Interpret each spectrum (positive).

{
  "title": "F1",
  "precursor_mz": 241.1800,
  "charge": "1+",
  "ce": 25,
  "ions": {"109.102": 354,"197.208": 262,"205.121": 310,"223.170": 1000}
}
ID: Ion formula C14H25O3+; adduct and structure open. Estimated probability 0.95. RT = 4.0 min.
Fragment ions: 223.170: C14H23O2+ loss of H2O | 109.102: C8H13+

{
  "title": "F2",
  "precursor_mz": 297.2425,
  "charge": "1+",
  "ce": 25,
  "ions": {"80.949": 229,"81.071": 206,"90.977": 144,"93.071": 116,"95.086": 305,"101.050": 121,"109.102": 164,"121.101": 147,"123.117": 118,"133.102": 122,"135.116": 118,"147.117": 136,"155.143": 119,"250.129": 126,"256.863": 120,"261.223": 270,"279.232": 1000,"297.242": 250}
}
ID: Ion formula C18H33O3+; adduct and structure open. Estimated probability 1.00. RT = 5.6 min.
Fragment ions: 297.242: C18H33O3+ precursor | 279.232: C18H31O2+ loss of H2O | 261.223: C18H29O+ loss of 2 H2O | 155.143: C10H19O+ | 147.117: C11H15+ | 133.102: C10H13+ | 123.117: C9H15+ | 121.101: C9H13+ | 109.102: C8H13+ | 95.086: C7H11+ | 93.071: C7H9+ | 81.071: C6H9+

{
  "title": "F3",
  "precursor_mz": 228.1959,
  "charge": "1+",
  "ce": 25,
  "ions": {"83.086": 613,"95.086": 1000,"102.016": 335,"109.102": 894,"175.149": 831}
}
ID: Ion formula C13H26NO2+; adduct and structure open. Class: Carboxylic acids and derivatives. Estimated probability 0.99. RT = 5.6 min.
Fragment ions: 175.149: C13H19+ loss of 2 H2O + NH3 | 109.102: C8H13+ | 95.086: C7H11+ | 83.086: C6H11+

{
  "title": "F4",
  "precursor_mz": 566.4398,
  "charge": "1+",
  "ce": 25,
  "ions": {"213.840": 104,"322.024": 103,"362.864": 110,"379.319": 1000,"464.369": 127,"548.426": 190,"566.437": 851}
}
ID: No confident match or formula. RT = 4.5 min

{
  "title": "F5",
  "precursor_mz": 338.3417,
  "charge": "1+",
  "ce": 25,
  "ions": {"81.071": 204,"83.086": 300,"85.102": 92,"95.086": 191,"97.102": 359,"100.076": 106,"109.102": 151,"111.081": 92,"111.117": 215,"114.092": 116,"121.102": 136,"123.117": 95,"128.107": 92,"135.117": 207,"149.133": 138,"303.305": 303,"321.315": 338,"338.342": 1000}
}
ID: Ion formula C22H44NO+; adduct and structure open. Class: Fatty Acyls. Estimated probability 1.00. RT = 5.6 min.
Fragment ions: 338.342: C22H44NO+ precursor | 303.305: C22H39+ loss of H2O + NH3 | 149.133: C11H17+ | 135.117: C10H15+ | 128.107: C7H14NO+ | 123.117: C9H15+ | 121.102: C9H13+ | 114.092: C6H12NO+ | 111.117: C8H15+ | 111.081: C7H11O+ | 109.102: C8H13+ | 100.076: C5H10NO+ | 97.102: C7H13+ | 95.086: C7H11+ | 85.102: C6H13+ | 83.086: C6H11+ | 81.071: C6H9+

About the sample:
Sample origin: Homo sapiens
Instrument: Thermo Q Exactive Orbitrap
Sample metadata: blank or medium control
This injection: extract: methanol-chloroform lipid extraction; material: renal cancer cells; method: positive ion mode; medium: DMEM with 10% fetal bovine serum; genotype: control shRNA (shNC); strain: RCC4
Data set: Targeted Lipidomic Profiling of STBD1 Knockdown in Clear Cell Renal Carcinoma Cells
